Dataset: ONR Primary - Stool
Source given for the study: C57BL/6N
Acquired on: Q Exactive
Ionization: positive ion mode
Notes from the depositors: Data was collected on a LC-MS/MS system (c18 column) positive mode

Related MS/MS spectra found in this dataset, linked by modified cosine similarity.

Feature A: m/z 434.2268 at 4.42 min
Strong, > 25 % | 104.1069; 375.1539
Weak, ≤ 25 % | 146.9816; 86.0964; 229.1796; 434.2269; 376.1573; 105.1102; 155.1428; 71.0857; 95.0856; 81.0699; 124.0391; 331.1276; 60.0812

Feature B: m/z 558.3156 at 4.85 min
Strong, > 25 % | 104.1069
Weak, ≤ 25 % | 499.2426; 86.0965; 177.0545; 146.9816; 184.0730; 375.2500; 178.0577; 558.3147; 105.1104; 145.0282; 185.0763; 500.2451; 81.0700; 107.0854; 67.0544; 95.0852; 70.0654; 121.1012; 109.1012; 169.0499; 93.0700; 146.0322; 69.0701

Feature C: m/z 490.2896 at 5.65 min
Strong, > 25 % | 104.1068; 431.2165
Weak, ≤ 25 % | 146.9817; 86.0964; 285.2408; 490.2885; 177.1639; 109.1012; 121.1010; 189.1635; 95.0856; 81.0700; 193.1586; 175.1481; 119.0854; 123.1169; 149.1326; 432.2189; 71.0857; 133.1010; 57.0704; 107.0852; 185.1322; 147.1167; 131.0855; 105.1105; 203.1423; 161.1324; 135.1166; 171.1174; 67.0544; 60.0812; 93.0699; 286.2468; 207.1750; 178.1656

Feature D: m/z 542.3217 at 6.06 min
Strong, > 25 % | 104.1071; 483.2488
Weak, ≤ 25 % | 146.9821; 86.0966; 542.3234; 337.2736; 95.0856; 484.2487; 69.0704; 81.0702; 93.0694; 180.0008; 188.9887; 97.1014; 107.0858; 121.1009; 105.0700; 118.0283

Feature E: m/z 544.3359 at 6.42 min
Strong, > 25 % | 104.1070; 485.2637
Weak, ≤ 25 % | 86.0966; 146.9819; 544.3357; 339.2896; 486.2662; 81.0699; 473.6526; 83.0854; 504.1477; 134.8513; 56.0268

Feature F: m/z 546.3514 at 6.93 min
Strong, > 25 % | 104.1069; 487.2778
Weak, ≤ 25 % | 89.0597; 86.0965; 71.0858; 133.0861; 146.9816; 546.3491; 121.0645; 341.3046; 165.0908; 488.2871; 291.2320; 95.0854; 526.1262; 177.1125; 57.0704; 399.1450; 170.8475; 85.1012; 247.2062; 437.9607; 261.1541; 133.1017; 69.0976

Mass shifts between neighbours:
E vs A: delta m/z 110.1091, +C8H14
E vs D: delta m/z 2.0142, +H2
E vs C: delta m/z 54.0463, +C4H6
B vs E: delta m/z 13.9797, +O -H2
F vs E: delta m/z 2.0156, +H2

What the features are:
E: The precursor loses C3H9N (trimethylamine) to 485.2637. Marker ions: 104.1070 choline. Lipid LPC 18:1 (C26H52NO7P, [M+Na]+), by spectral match.
A: [M+Na]+ of LPC 10:0, C18H38NO7P; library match, given at the level the spectrum supports. Branching and the place of the chain on the backbone are not determined.
D: Ion C26H50NNaO7P+, likely [M+Na]+ of C26H50NO7P; structure open.
C: [M+Na]+ of C22H46NO7P. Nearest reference: LPC 14:0; the fit is partial.
B: Ion C26H50NNaO8P+, likely [M+Na]+ of C26H50NO8P; structure open.
F: Assigned ions: 487.2778 C23H45NaO7P+, 146.9816 C2H5NaO4P+, 104.1069 C5H14NO+, 86.0965 C5H12N+. LPC 18:0, C26H54NO7P, [M+Na]+ (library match).
